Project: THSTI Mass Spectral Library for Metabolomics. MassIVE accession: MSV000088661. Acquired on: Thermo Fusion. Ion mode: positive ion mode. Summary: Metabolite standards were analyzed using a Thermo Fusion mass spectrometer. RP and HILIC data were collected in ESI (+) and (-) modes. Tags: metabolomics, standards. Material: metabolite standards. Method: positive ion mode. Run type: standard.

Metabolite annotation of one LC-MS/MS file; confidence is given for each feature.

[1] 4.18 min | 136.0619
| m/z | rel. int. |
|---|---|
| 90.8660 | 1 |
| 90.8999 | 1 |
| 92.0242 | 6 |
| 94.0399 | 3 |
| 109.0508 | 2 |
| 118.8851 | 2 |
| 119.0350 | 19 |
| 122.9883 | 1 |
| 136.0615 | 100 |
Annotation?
Composition C5H6N5+; not identified further. Confidence 1.00.
Assigned peaks: 92.0242: C4H2N3+ (loss of CH4N2); 94.0399: C4H4N3+ (loss of CH2N2); 109.0508: C4H5N4+ (loss of HCN); 119.0350: C5H3N4+ (loss of NH3); 136.0615: C5H6N5+ precursor

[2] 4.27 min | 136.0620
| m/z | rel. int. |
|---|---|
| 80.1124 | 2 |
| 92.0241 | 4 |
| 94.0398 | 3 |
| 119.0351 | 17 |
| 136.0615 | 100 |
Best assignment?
Composition C5H6N5+; not identified further. Confidence 1.00.
Assigned peaks: 92.0241: C4H2N3+ (loss of CH4N2); 94.0398: C4H4N3+ (loss of CH2N2); 119.0351: C5H3N4+ (loss of NH3); 136.0615: C5H6N5+ precursor

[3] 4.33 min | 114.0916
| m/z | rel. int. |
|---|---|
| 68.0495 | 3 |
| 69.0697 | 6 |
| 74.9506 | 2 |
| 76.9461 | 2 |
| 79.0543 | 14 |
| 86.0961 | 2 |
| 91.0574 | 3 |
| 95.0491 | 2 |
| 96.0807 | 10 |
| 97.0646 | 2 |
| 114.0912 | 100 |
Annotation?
Composition C6H12NO+; not identified further. Confidence 1.00.
Assigned peaks: 68.0495: C4H6N+ (loss of C2H6O); 69.0697: C5H9+ (loss of CH3NO); 79.0543: C6H7+ (loss of H2O + NH3); 86.0961: C5H12N+ (loss of CO); 96.0807: C6H10N+ (loss of H2O); 97.0646: C6H9O+ (loss of NH3); 114.0912: C6H12NO+ precursor

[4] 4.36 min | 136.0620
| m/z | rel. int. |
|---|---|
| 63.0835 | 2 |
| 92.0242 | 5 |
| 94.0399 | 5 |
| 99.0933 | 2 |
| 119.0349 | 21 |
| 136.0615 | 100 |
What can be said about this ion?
Composition C5H6N5+; not identified further. Confidence 1.00.
Assigned peaks: 92.0242: C4H2N3+ (loss of CH4N2); 94.0399: C4H4N3+ (loss of CH2N2); 119.0349: C5H3N4+ (loss of NH3); 136.0615: C5H6N5+ precursor

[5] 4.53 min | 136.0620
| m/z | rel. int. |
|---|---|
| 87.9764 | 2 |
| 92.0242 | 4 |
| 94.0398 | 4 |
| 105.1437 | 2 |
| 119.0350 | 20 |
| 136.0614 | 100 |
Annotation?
Composition C5H6N5+; not identified further. Confidence 1.00.
Assigned peaks: 92.0242: C4H2N3+ (loss of CH4N2); 94.0398: C4H4N3+ (loss of CH2N2); 119.0350: C5H3N4+ (loss of NH3); 136.0614: C5H6N5+ precursor

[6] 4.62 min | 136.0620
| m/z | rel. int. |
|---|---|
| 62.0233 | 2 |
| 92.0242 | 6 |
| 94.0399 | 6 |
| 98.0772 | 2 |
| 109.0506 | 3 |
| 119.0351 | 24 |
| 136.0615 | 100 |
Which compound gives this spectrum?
Composition C5H6N5+; not identified further. Confidence 1.00.
Assigned peaks: 92.0242: C4H2N3+ (loss of CH4N2); 94.0399: C4H4N3+ (loss of CH2N2); 109.0506: C4H5N4+ (loss of HCN); 119.0351: C5H3N4+ (loss of NH3); 136.0615: C5H6N5+ precursor

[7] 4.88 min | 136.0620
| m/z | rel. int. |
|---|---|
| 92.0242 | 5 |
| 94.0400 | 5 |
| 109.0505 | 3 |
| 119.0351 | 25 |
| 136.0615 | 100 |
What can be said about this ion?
Composition C5H6N5+; not identified further. Confidence 1.00.
Assigned peaks: 92.0242: C4H2N3+ (loss of CH4N2); 94.0400: C4H4N3+ (loss of CH2N2); 109.0505: C4H5N4+ (loss of HCN); 119.0351: C5H3N4+ (loss of NH3); 136.0615: C5H6N5+ precursor

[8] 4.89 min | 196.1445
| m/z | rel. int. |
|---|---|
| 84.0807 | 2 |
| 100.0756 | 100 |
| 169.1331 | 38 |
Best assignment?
Ion C10H18N3O+, likely [M+H]+ of C10H17N3O; structure open. Class: Carboxylic acids and derivatives. Confidence 0.96.
Assigned peaks: 100.0756: C5H10NO+ (loss of C5H8N2); 169.1331: C9H17N2O+ (loss of HCN)
Structure candidates for C10H17N3O [M+H]+, most likely first: CC(=O)NCCCN1CCCC1C#N (in silico): 22%; none of these: 78%

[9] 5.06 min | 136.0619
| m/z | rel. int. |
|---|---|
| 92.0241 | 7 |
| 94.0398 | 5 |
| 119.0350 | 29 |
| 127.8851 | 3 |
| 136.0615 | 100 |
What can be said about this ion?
Composition C5H6N5+; not identified further. Confidence 1.00.
Assigned peaks: 92.0241: C4H2N3+ (loss of CH4N2); 94.0398: C4H4N3+ (loss of CH2N2); 119.0350: C5H3N4+ (loss of NH3); 136.0615: C5H6N5+ precursor

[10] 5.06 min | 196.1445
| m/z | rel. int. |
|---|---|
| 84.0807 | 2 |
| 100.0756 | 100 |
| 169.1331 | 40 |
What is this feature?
Ion C10H18N3O+, likely [M+H]+ of C10H17N3O; structure open. Confidence 0.96.
Assigned peaks: 100.0756: C5H10NO+ (loss of C5H8N2); 169.1331: C9H17N2O+ (loss of HCN)
Structure candidates for C10H17N3O [M+H]+, most likely first: CC(=O)NCCCN1CCCC1C#N (in silico): 22%; none of these: 78%

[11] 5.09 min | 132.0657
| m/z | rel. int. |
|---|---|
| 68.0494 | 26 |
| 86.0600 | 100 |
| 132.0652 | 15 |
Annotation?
Ion C5H10NO3+, likely [M+H]+ of C5H9NO3; structure open. Confidence 0.98.
Assigned peaks: 68.0494: C4H6N+ (loss of CH2O2 + H2O); 86.0600: C4H8NO+ (loss of CH2O2); 132.0652: C5H10NO3+ precursor
Structure candidates for C5H9NO3 [M+H]+, most likely first: 4-hydroxyproline, O=C(O)C1CC(O)CN1: 41%; O=C(O)C(O)CN1CC1 (in silico): 4%; none of these: 55%

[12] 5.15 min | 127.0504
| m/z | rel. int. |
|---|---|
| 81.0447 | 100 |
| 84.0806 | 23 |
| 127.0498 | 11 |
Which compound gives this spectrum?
Ion C5H7N2O2+, likely [M+H]+ of C5H6N2O2; structure open. Confidence 0.92.
Assigned peaks: 81.0447: C4H5N2+ (loss of CH2O2); 127.0498: C5H7N2O2+ precursor
Structure candidates for C5H6N2O2 [M+H]+, most likely first: 4-imidazoleacetic acid, O=C(O)Cc1cnc[nH]1: 14%; 1-Imidazoleacetic acid, O=C(O)Cn1ccnc1: 7%; none of these: 79%

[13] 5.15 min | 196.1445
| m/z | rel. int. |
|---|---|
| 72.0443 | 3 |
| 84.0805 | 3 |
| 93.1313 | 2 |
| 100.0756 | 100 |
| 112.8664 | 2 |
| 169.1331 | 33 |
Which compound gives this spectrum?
Ion C10H18N3O+, likely [M+H]+ of C10H17N3O; structure open. Confidence 0.96.
Assigned peaks: 100.0756: C5H10NO+ (loss of C5H8N2); 169.1331: C9H17N2O+ (loss of HCN)
Structure candidates for C10H17N3O [M+H]+, most likely first: CC(=O)NCCCN1CCCC1C#N (in silico): 22%; none of these: 78%

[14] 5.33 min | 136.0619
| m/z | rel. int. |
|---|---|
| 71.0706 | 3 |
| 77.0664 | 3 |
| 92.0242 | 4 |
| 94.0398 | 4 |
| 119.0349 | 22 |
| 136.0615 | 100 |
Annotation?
Composition C5H6N5+; not identified further. Confidence 1.00.
Assigned peaks: 92.0242: C4H2N3+ (loss of CH4N2); 94.0398: C4H4N3+ (loss of CH2N2); 119.0349: C5H3N4+ (loss of NH3); 136.0615: C5H6N5+ precursor

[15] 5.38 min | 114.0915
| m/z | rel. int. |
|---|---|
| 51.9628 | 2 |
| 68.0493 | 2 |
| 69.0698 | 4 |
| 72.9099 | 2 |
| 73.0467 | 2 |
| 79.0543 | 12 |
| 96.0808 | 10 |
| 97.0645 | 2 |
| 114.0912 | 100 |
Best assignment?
Composition C6H12NO+; not identified further. Confidence 1.00.
Assigned peaks: 68.0493: C4H6N+ (loss of C2H6O); 69.0698: C5H9+ (loss of CH3NO); 79.0543: C6H7+ (loss of H2O + NH3); 96.0808: C6H10N+ (loss of H2O); 97.0645: C6H9O+ (loss of NH3); 114.0912: C6H12NO+ precursor

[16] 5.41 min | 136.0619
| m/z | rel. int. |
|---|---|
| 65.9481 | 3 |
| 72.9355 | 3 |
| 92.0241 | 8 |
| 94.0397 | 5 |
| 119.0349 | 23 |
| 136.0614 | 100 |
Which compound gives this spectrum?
Composition C5H6N5+; not identified further. Confidence 1.00.
Assigned peaks: 92.0241: C4H2N3+ (loss of CH4N2); 94.0397: C4H4N3+ (loss of CH2N2); 119.0349: C5H3N4+ (loss of NH3); 136.0614: C5H6N5+ precursor

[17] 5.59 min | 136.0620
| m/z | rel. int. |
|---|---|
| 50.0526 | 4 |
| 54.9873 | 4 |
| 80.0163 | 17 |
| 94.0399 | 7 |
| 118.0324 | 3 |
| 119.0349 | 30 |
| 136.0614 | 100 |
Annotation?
Composition C5H6N5+; not identified further. Confidence 1.00.
Assigned peaks: 94.0399: C4H4N3+ (loss of CH2N2); 119.0349: C5H3N4+ (loss of NH3); 136.0614: C5H6N5+ precursor

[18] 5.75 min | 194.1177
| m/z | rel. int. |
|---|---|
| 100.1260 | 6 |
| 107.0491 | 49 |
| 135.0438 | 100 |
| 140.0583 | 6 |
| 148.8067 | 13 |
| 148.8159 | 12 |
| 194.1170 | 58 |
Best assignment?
Composition C11H16NO2+; not identified further. Confidence 0.99.
Assigned peaks: 107.0491: C7H7O+ (loss of C4H9NO); 135.0438: C8H7O2+ (loss of C3H9N); 194.1170: C11H16NO2+ precursor

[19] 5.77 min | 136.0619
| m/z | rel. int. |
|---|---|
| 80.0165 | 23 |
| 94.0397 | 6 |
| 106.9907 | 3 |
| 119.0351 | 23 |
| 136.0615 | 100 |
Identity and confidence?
Composition C5H6N5+; not identified further. Confidence 1.00.
Assigned peaks: 94.0397: C4H4N3+ (loss of CH2N2); 119.0351: C5H3N4+ (loss of NH3); 136.0615: C5H6N5+ precursor

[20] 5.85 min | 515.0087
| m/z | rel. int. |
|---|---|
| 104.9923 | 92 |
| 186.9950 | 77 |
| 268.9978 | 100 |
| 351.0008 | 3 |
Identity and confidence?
Unassigned.

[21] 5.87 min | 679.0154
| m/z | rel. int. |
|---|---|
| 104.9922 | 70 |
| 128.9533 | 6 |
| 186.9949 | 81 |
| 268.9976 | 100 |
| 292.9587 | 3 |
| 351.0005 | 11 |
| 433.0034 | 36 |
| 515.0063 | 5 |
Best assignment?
No confident match or formula.

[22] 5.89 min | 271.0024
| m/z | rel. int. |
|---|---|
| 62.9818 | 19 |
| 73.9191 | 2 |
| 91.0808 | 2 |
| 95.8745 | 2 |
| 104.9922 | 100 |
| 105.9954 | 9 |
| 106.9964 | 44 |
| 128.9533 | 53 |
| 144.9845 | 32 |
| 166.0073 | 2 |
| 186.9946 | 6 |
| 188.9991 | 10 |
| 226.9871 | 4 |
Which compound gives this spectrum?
No confident match or formula.

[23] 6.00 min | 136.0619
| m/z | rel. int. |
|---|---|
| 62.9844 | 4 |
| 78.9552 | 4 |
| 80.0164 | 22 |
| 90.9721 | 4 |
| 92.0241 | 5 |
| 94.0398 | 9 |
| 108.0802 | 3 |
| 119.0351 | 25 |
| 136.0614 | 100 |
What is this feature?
Composition C5H6N5+; not identified further. Confidence 1.00.
Assigned peaks: 92.0241: C4H2N3+ (loss of CH4N2); 94.0398: C4H4N3+ (loss of CH2N2); 119.0351: C5H3N4+ (loss of NH3); 136.0614: C5H6N5+ precursor

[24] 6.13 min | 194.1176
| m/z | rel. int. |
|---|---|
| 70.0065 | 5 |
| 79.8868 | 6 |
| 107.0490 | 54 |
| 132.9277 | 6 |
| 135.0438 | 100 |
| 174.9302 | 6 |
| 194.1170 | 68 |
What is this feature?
Composition C11H16NO2+; not identified further. Confidence 0.99.
Assigned peaks: 107.0490: C7H7O+ (loss of C4H9NO); 135.0438: C8H7O2+ (loss of C3H9N); 194.1170: C11H16NO2+ precursor

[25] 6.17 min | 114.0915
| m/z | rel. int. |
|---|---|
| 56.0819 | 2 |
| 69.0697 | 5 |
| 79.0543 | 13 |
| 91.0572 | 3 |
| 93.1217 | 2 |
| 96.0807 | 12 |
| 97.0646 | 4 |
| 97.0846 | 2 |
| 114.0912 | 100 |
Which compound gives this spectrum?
Composition C6H12NO+; not identified further. Confidence 1.00.
Assigned peaks: 69.0697: C5H9+ (loss of CH3NO); 79.0543: C6H7+ (loss of H2O + NH3); 96.0807: C6H10N+ (loss of H2O); 97.0646: C6H9O+ (loss of NH3); 114.0912: C6H12NO+ precursor

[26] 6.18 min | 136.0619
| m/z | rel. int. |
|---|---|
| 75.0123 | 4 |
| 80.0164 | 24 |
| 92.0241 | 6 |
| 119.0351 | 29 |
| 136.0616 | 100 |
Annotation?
Composition C5H6N5+; not identified further. Class: Imidazopyrimidines. Confidence 1.00.
Assigned peaks: 92.0241: C4H2N3+ (loss of CH4N2); 119.0351: C5H3N4+ (loss of NH3); 136.0616: C5H6N5+ precursor

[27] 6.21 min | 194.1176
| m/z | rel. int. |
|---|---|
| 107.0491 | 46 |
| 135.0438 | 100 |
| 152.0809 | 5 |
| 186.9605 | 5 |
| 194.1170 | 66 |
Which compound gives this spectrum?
Composition C11H16NO2+; not identified further. Confidence 0.99.
Assigned peaks: 107.0491: C7H7O+ (loss of C4H9NO); 135.0438: C8H7O2+ (loss of C3H9N); 194.1170: C11H16NO2+ precursor

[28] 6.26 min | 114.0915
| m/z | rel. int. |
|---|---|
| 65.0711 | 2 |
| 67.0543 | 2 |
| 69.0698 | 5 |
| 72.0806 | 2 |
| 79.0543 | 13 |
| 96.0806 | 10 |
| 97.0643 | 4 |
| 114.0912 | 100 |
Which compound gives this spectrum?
Composition C6H12NO+; not identified further. Confidence 1.00.
Assigned peaks: 67.0543: C5H7+ (loss of CH5NO); 69.0698: C5H9+ (loss of CH3NO); 72.0806: C4H10N+ (loss of C2H2O); 79.0543: C6H7+ (loss of H2O + NH3); 96.0806: C6H10N+ (loss of H2O); 97.0643: C6H9O+ (loss of NH3); 114.0912: C6H12NO+ precursor

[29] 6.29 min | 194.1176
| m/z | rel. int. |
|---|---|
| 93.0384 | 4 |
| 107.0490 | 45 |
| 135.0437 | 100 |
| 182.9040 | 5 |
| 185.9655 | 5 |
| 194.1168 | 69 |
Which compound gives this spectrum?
Composition C11H16NO2+; not identified further. Confidence 0.99.
Assigned peaks: 107.0490: C7H7O+ (loss of C4H9NO); 135.0437: C8H7O2+ (loss of C3H9N); 194.1168: C11H16NO2+ precursor
